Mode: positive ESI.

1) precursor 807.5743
{413.266, 31}[C24H38NaO4+]  {414.272, 9}
{415.195, 5}  {415.283, 100}[C24H40NaO4+]
{416.286, 27}  {417.289, 4}
{433.295, 6}
Ion formula C48H80NaO8+; adduct and structure open. Class: Steroids and steroid derivatives. Retention time: 391 s.

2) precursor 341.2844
{95.086, 22}[C7H11+]  {107.085, 27}[C8H11+]
{109.102, 34}[C8H13+]  {121.103, 29}
{133.102, 33}[C10H13+]  {135.118, 35}[C10H15+]
{145.102, 26}[C11H13+ (C13H24O lost)]  {147.117, 40}[C11H15+ (C13H22O lost)]
{149.133, 33}[C11H17+ (C13H20O lost)]  {159.117, 33}[C12H15+ (C12H22O lost)]
{161.133, 21}[C12H17+ (C12H20O lost)]  {175.149, 18}[C13H19+ (C11H18O lost)]
{185.133, 17}[C14H17+ (C10H20O lost)]  {187.149, 35}[C14H19+ (C10H18O lost)]
{189.166, 19}[C14H21+ (C10H16O lost)]  {199.147, 20}
{213.164, 62}[C16H21+ (C8H16O lost)]  {227.179, 21}[C17H23+ (C7H14O lost)]
{241.194, 24}  {323.273, 100}[C24H35+ (H2O lost)]
{324.277, 32}  {341.285, 38}[C24H37O+ precursor]
Ion formula C24H37O+; adduct and structure open. Retention time: 445 s.

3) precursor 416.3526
{109.102, 1}  {114.092, 2}
{119.086, 1}[C9H11+]  {121.103, 1}
{126.129, 1}[C8H16N+]  {133.103, 1}
{135.116, 1}[C10H15+]  {145.102, 2}[C11H13+]
{147.117, 4}[C11H15+]  {159.117, 2}[C12H15+]
{161.132, 4}[C12H17+]  {173.133, 2}[C13H17+]
{213.168, 1}  {215.178, 1}
{255.211, 19}[C19H27+ (C8H19NO2 lost)]  {256.214, 3}
{273.222, 16}[C19H29O+ (C8H17NO lost)]  {274.225, 3}
{398.343, 10}[C27H44NO+ (H2O lost)]  {399.347, 3}
{416.353, 100}[C27H46NO2+ precursor]
Tentative: Tomatidine (C27H45NO2, [M+H]+), CC1CCC2(NC1)OC1CC3C4CCC5CC(O)CCC5(C)C4CCC3(C)C1C2C, or a close isomer. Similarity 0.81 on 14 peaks. Retention time: 348 s.

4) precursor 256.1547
{91.056, 5}[C7H7+ (C6H15NO4 lost)]  {95.086, 17}[C7H11+ (C6H11NO4 lost)]
{97.066, 10}[C6H9O+ (C7H13NO3 lost)]  {98.061, 7}[C5H8NO+ (C8H14O3 lost)]
{105.070, 5}[C8H9+ (C5H13NO4 lost)]  {107.086, 5}[C8H11+ (C5H11NO4 lost)]
{109.102, 24}[C8H13+ (C5H9NO4 lost)]  {111.081, 9}[C7H11O+ (C6H11NO3 lost)]
{119.086, 6}[C9H11+ (C4H11NO4 lost)]  {121.067, 6}
{122.073, 10}  {122.098, 10}[C8H12N+ (C5H10O4 lost)]
{123.081, 28}  {133.101, 5}[C10H13+ (C3H9NO4 lost)]
{135.117, 5}[C10H15+ (C3H7NO4 lost)]  {137.097, 100}[C9H13O+ (C4H9NO3 lost)]
{138.098, 13}  {139.076, 22}[C8H11O2+ (C5H11NO2 lost)]
{149.097, 9}[C10H13O+ (C3H9NO3 lost)]  {179.108, 12}[C11H15O2+ (C2H7NO2 lost)]
{238.142, 5}  {256.153, 7}[C13H22NO4+ precursor]
Ion formula C13H22NO4+; adduct and structure open. Retention time: 635 s.

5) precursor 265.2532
{67.056, 17}  {69.070, 31}[C5H9+ (C13H24O lost)]
{79.055, 66}[C6H7+ (C12H26O lost)]  {81.071, 89}[C6H9+ (C12H24O lost)]
{83.086, 63}[C6H11+ (C12H22O lost)]  {91.055, 22}[C7H7+ (C11H26O lost)]
{93.071, 86}[C7H9+ (C11H24O lost)]  {95.086, 100}[C7H11+ (C11H22O lost)]
{97.065, 41}[C6H9O+ (C12H24 lost)]  {97.103, 70}[C7H13+ (C11H20O lost)]
{105.072, 18}  {107.085, 85}[C8H11+ (C10H22O lost)]
{109.101, 76}[C8H13+ (C10H20O lost)]  {111.080, 26}[C7H11O+ (C11H22 lost)]
{121.102, 81}  {123.117, 30}[C9H15+ (C9H18O lost)]
{135.117, 85}[C10H15+ (C8H18O lost)]  {149.134, 52}[C11H17+ (C7H16O lost)]
{163.150, 28}[C12H19+ (C6H14O lost)]  {177.166, 23}
{247.242, 59}[C18H31+ (H2O lost)]  {265.255, 36}[C18H33O+ precursor]
Ion formula C18H33O+; adduct and structure open. Retention time: 457 s.

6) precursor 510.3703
{109.102, 19}[C8H13+]  {113.062, 11}
{121.102, 15}  {123.043, 15}
{123.081, 17}  {123.118, 12}[C9H15+]
{133.101, 12}  {135.117, 19}[C10H15+]
{142.027, 100}[C2H9NO4P+]  {147.118, 53}[C11H15+]
{149.132, 20}[C11H17+]  {161.133, 44}[C12H17+]
{175.150, 20}[C13H19+]  {181.084, 12}
{189.164, 11}[C14H21+]  {209.079, 17}
{215.179, 19}[C16H23+]  {223.094, 11}
{237.111, 10}  {267.118, 11}
{369.352, 81}[C27H45+ (C2H8NO4P lost)]  {370.355, 20}
[M+H]+ of C29H52NO4P; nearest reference CC(C)CCCC(C)C1CCC2C3CC=C4CC(OP(=O)(O)OCCN)CCC4(C)C3CCC12C, or a close isomer. Retention time: 497 s.

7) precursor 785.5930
{147.117, 4}[C11H15+]  {309.258, 7}[C23H33+]
{337.253, 4}[C24H33O+]  {339.269, 15}[C24H35O+]
{340.268, 4}  {355.264, 15}[C24H35O2+]
{356.267, 6}  {357.278, 100}[C24H37O2+]
{358.282, 26}  {373.275, 21}[C24H37O3+]
{374.281, 6}  {375.288, 8}
{391.284, 10}[C24H39O4+]  {392.288, 5}
Ion formula C48H81O8+; adduct and structure open. Class: Steroids and steroid derivatives. Retention time: 367 s.
Chance of each structure for C24H40O4 [2M+H]+: Deoxycholic acid, CC(CCC(=O)O)C1CCC2C3CCC4CC(O)CCC4(C)C3CC(O)C12C: 0.30 | ChenoDeoxyCholic acid, CC(CCC(=O)O)C1CCC2C3C(O)CC4CC(O)CCC4(C)C3CCC12C: 0.13 | Hyodeoxycholic acid, CC(CCC(=O)O)C1CCC2C3CC(O)C4CC(O)CCC4(C)C3CCC12C: 0.05 | CC(CCC(=O)O)C1CCC2C3CCC4CC(O)CCC4(C)C3C(O)CC12C: 0.04 | 1beta,3alpha-Dihydroxy-5beta-cholan-24-oic Acid, CC(CCC(=O)O)C1CCC2C3CCC4CC(O)CC(O)C4(C)C3CCC12C: 0.03 | something else: 0.45

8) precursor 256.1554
{93.068, 21}  {95.087, 25}[C7H11+ (C6H11NO4 lost)]
{97.067, 13}  {107.087, 9}[C8H11+ (C5H11NO4 lost)]
{109.100, 13}  {111.045, 15}[C6H7O2+ (C7H15NO2 lost)]
{119.086, 7}[C9H11+ (C4H11NO4 lost)]  {121.100, 13}
{122.074, 10}[C8H10O+•]  {123.081, 38}
{123.117, 9}[C9H15+ (C4H7NO4 lost)]  {131.085, 8}
{135.082, 11}[C9H11O+ (C4H11NO3 lost)]  {135.113, 7}
{137.097, 100}[C9H13O+ (C4H9NO3 lost)]  {139.075, 29}[C8H11O2+ (C5H11NO2 lost)]
{145.099, 8}  {158.074, 7}
{159.118, 9}[C12H15+ (CH7NO4 lost)]  {179.107, 26}[C11H15O2+ (C2H7NO2 lost)]
{180.105, 9}  {256.156, 10}[C13H22NO4+ precursor]
Ion formula C13H22NO4+; adduct and structure open. Retention time: 558 s.

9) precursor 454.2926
{98.986, 18}[H4O4P+]  {109.064, 13}[C7H9O+]
{113.061, 18}[C6H9O2+]  {115.076, 13}[C6H11O2+]
{123.043, 13}  {123.081, 24}
{137.057, 17}  {155.011, 54}[C3H8O5P+]
{165.091, 13}[C10H13O2+]  {179.105, 15}
{181.086, 13}[C10H13O3+]  {197.078, 12}
{205.123, 12}[C13H17O2+]  {209.079, 32}
{223.095, 20}  {235.127, 13}
{237.110, 12}  {253.103, 13}
{265.139, 13}  {267.118, 21}
{313.274, 100}[C19H37O3+ (C2H8NO4P lost)]  {314.276, 20}
lysophosphatidylethanolamine; LPE 16:0; C21H44NO7P; [M+H]+. Retention time: 411 s.

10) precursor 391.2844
{119.086, 17}[C9H11+]  {121.102, 21}
{133.102, 26}[C10H13+]  {135.117, 17}[C10H15+]
{145.102, 32}[C11H13+]  {147.117, 65}[C11H15+]
{149.133, 21}[C11H17+]  {159.118, 36}[C12H15+]
{161.133, 51}[C12H17+]  {173.133, 20}[C13H17+]
{187.149, 18}[C14H19+]  {199.148, 30}[C15H19+ (C9H20O4 lost)]
{201.164, 40}[C15H21+ (C9H18O4 lost)]  {213.164, 35}[C16H21+ (C8H18O4 lost)]
{215.180, 54}[C16H23+ (C8H16O4 lost)]  {227.180, 17}[C17H23+ (C7H16O4 lost)]
{309.258, 74}[C23H33+ (CH6O4 lost)]  {327.268, 75}[C23H35O+ (CH2O2 + H2O lost)]
{337.254, 40}[C24H33O+ (3 H2O lost)]  {355.263, 100}[C24H35O2+ (2 H2O lost)]
{356.269, 21}  {373.275, 21}[C24H37O3+ (H2O lost)]
Putatively 12-Ketolithocholic acid (C24H38O4, [M+H]+): CC(CCC(=O)O)C1CCC2C3CCC4CC(O)CCC4(C)C3CC(=O)C12C. (Lipids and lipid-like molecules / Steroids and steroid derivatives). Retention time: 357 s.

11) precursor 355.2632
{81.071, 18}[C6H9+]  {95.087, 38}[C7H11+]
{107.086, 25}[C8H11+]  {109.102, 18}[C8H13+]
{119.086, 23}[C9H11+]  {121.101, 32}
{133.103, 40}  {135.117, 38}[C10H15+]
{137.097, 17}[C9H13O+]  {145.101, 100}[C11H13+]
{146.107, 17}  {147.118, 38}[C11H15+]
{149.135, 45}  {161.131, 34}
{187.148, 22}  {199.150, 24}[C15H19+ (C9H16O2 lost)]
{201.163, 24}  {213.164, 28}[C16H21+ (C8H14O2 lost)]
{215.180, 29}[C16H23+ (C8H12O2 lost)]  {309.261, 74}[C23H33+ (CH2O2 lost)]
{310.261, 26}  {355.260, 17}
Ion formula C24H35O2+; adduct and structure open. Class: Steroids and steroid derivatives. May be an in-source fragment. Retention time: 371 s.

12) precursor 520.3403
{97.065, 26}[C6H9O+]  {104.108, 12}[C5H14NO+]
{123.044, 23}  {123.081, 23}
{125.001, 13}[C2H6O4P+]  {131.070, 13}[C6H11O3+]
{135.082, 10}[C9H11O+]  {139.078, 15}
{166.063, 10}[C5H13NO3P+]  {181.084, 15}
{183.066, 17}[C9H11O4+]  {184.074, 100}[C5H15NO4P+]
{193.081, 11}  {195.101, 14}
{209.079, 11}  {223.094, 11}
{237.112, 17}  {249.109, 14}
{251.125, 11}  {267.119, 10}
{279.121, 25}  {295.113, 10}
[M+H]+ of LPC 18:2, C26H50NO7P (rule-based lipid annotation). Retention time: 410 s.

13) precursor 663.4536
{123.080, 6}  {329.157, 4}
{383.141, 9}[C22H24O4P+]  {439.204, 37}[C26H32O4P+]
{440.208, 8}  {495.266, 100}[C30H40O4P+ (C12H24 lost)]
{496.271, 33}  {497.274, 7}
{551.328, 66}[C34H48O4P+ (C8H16 lost)]  {552.332, 26}
{607.391, 34}[C38H56O4P+ (C4H8 lost)]  {608.396, 12}
{663.450, 10}[C42H64O4P+ precursor]
Tris(2,4-di-tert-butylphenyl)phosphate, C42H63O4P, [M+H]+, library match (level 2). SMILES CC(C)(C)c1ccc(OP(=O)(Oc2ccc(C(C)(C)C)cc2C(C)(C)C)Oc2ccc(C(C)(C)C)cc2C(C)(C)C)c(C(C)(C)C)c1 Isomers are not excluded. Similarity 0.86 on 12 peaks. Retention time: 689 s.

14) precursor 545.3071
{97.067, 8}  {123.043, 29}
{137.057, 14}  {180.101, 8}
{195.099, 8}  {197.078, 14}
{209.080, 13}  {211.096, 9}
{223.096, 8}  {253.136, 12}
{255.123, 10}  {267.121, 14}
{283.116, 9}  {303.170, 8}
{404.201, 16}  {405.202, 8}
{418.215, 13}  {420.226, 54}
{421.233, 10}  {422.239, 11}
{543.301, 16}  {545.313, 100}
Unknown. Retention time: 323 s.

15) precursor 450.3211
{93.070, 14}[C7H9+]  {95.085, 14}[C7H11+]
{107.087, 13}[C8H11+]  {109.104, 12}
{119.089, 15}  {121.102, 15}
{135.117, 17}[C10H15+]  {147.118, 12}[C11H15+]
{149.132, 16}[C11H17+]  {158.081, 22}[C7H12NO3+]
{159.118, 28}[C12H15+]  {161.132, 14}[C12H17+]
{201.164, 18}[C15H21+]  {211.148, 15}[C16H19+]
{213.166, 22}[C16H21+]  {215.181, 38}[C16H23+]
{227.180, 14}[C17H23+]  {229.160, 18}[C16H21O+]
{321.260, 38}[C24H33+ (C2H11NO5 lost)]  {339.269, 67}[C24H35O+ (C2H9NO4 lost)]
{414.302, 100}[C26H40NO3+ (2 H2O lost)]  {415.304, 26}
[M+H]+ of C26H43NO5: Glycoursodeoxycholic acid, CC(CCC(=O)NCC(=O)O)C1CCC2C3C(O)CC4CC(O)CCC4(C)C3CCC12C, or an isomer much like it. Retention time: 355 s.
Chance of each structure for C26H43NO5 [M+H]+: glycodeoxycholic acid, CC(CCC(=O)NCC(=O)O)C1CCC2C3CCC4CC(O)CCC4(C)C3CC(O)C12C: 0.30 | Glycoursodeoxycholic acid, CC(CCC(=O)NCC(=O)O)C1CCC2C3C(O)CC4CC(O)CCC4(C)C3CCC12C: 0.11 | something else: 0.59

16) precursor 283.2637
{69.071, 45}[C5H9+]  {79.055, 31}[C6H7+]
{81.071, 60}[C6H9+]  {83.086, 54}[C6H11+]
{93.071, 69}[C7H9+ (C11H26O2 lost)]  {95.086, 68}[C7H11+ (C11H24O2 lost)]
{97.065, 52}[C6H9O+ (C12H26O lost)]  {97.102, 41}[C7H13+ (C11H22O2 lost)]
{107.086, 89}[C8H11+ (C10H24O2 lost)]  {109.102, 43}[C8H13+ (C10H22O2 lost)]
{111.081, 34}[C7H11O+ (C11H24O lost)]  {111.117, 15}[C8H15+ (C10H20O2 lost)]
{121.102, 100}  {123.081, 25}
{125.097, 24}[C8H13O+ (C10H22O lost)]  {135.118, 93}[C10H15+ (C8H20O2 lost)]
{139.112, 25}[C9H15O+ (C9H20O lost)]  {149.134, 65}[C11H17+ (C7H18O2 lost)]
{153.128, 20}[C10H17O+ (C8H18O lost)]  {163.149, 43}
{167.144, 16}[C11H19O+ (C7H16O lost)]  {177.163, 27}
Ion formula C18H35O2+; adduct and structure open. Retention time: 455 s.

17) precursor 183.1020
{79.054, 5}[C6H7+ (C4H8O3 lost)]  {81.069, 5}[C6H9+ (C4H6O3 lost)]
{91.055, 5}[C7H7+ (C3H8O3 lost)]  {95.050, 6}[C6H7O+ (C4H8O2 lost)]
{95.085, 23}[C7H11+ (C3H4O3 lost)]  {105.070, 6}[C8H9+ (C2H6O3 lost)]
{108.060, 9}  {109.101, 5}[C8H13+ (C2H2O3 lost)]
{116.970, 6}  {121.101, 6}
{123.081, 100}  {124.084, 15}
{125.061, 12}[C7H9O2+ (C3H6O lost)]  {140.072, 7}
Ion formula C10H15O3+; adduct and structure open. Retention time: 639 s.

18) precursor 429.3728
{97.065, 5}[C6H9O+]  {99.044, 4}[C5H7O2+]
{121.101, 5}  {123.081, 12}
{124.087, 11}  {137.096, 12}[C9H13O+]
{139.075, 5}  {149.096, 12}[C10H13O+]
{163.113, 20}[C11H15O+]  {165.092, 100}[C10H13O2+]
{166.094, 8}  {167.072, 6}
{169.086, 5}  {175.113, 7}[C12H15O+]
{177.091, 17}[C11H13O2+]  {183.062, 7}
{191.107, 15}[C12H15O2+]  {201.129, 5}[C14H17O+]
{205.122, 15}  {219.139, 7}[C14H19O2+]
{223.095, 5}  {429.371, 12}[C29H49O2+ precursor]
Ion formula C29H49O2+; adduct and structure open. Retention time: 634 s.
Chance of each structure for C29H48O2 [M+H]+: Cc1c(C)c2c(c(C)c1O)CCC(C)(C=CCC(C)CCCC(C)CCCC(C)C)O2: 0.26 | something else: 0.74

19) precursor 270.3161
{102.129, 3}[C6H16N+ (C12H24 lost)]  {111.081, 2}
{123.080, 2}  {147.116, 2}
{184.207, 4}[C12H26N+ (C6H14 lost)]  {186.223, 35}[C12H28N+ (C6H12 lost)]
{187.225, 4}  {270.316, 100}[C18H40N+ precursor]
Ion formula C18H40N+; adduct and structure open. Class: Organonitrogen compounds. Retention time: 403 s.

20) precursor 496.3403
{86.098, 9}  {104.107, 17}[C5H14NO+]
{123.043, 8}  {123.082, 7}
{125.001, 6}[C2H6O4P+]  {137.059, 6}
{139.006, 4}  {179.106, 4}
{184.074, 100}[C5H15NO4P+]  {185.077, 6}
{209.081, 5}  {237.109, 4}
{267.118, 5}  {313.275, 6}[C19H37O3+ (C5H14NO4P lost)]
{478.329, 5}[C24H49NO6P+ (H2O lost)]  {496.340, 12}[C24H51NO7P+ precursor]
[M+H]+ of LPC 16:0, C24H50NO7P (rule-based lipid annotation). Retention time: 421 s.

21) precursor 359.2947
{81.071, 23}[C6H9+]  {93.071, 24}[C7H9+]
{95.086, 52}[C7H11+]  {107.086, 54}[C8H11+]
{109.102, 47}[C8H13+]  {121.102, 70}
{123.117, 19}[C9H15+]  {133.102, 26}[C10H13+]
{135.117, 100}[C10H15+]  {147.118, 26}[C11H15+]
{149.133, 87}[C11H17+]  {161.134, 19}[C12H17+ (C12H22O2 lost)]
{163.112, 16}[C11H15O+ (C13H24O lost)]  {163.149, 46}[C12H19+ (C12H20O2 lost)]
{177.128, 20}[C12H17O+ (C12H22O lost)]  {177.164, 22}[C13H21+ (C11H18O2 lost)]
{181.122, 16}[C11H17O2+ (C13H22 lost)]  {189.164, 22}[C14H21+ (C10H18O2 lost)]
{195.139, 29}[C12H19O2+ (C12H20 lost)]  {249.186, 20}[C16H25O2+ (C8H14 lost)]
{263.201, 18}[C17H27O2+ (C7H12 lost)]  {359.295, 44}[C24H39O2+ precursor]
Ion formula C24H39O2+; adduct and structure open. May be an in-source fragment. Retention time: 444 s.

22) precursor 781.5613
{245.154, 4}[C16H21O2+]  {309.259, 60}[C23H33+]
{310.262, 16}  {337.253, 23}[C24H33O+]
{338.255, 6}  {355.264, 88}[C24H35O2+]
{356.267, 24}  {373.275, 100}[C24H37O3+]
{374.278, 28}  {391.285, 40}[C24H39O4+]
{392.288, 9}
Ion formula C48H77O8+; adduct and structure open. Retention time: 370 s.

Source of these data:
Source given for the study: Homo sapiens
Instrument: maXis
Preparation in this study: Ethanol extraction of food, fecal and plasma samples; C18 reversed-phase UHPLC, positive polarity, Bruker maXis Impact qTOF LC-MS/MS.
Study design: A foodomics reference dataset profiling metabolites of many foods, beverages, feces and plasma by untargeted LC-MS/MS. Each run is a different food item, so there is no designed comparison between conditions.
Extract: ethanol
Method: C18 RP-UHPLC, positive polarity, Bruker maXis Impact
Project: CIAO C18-LC-MS/MS Positive Polarity
Repository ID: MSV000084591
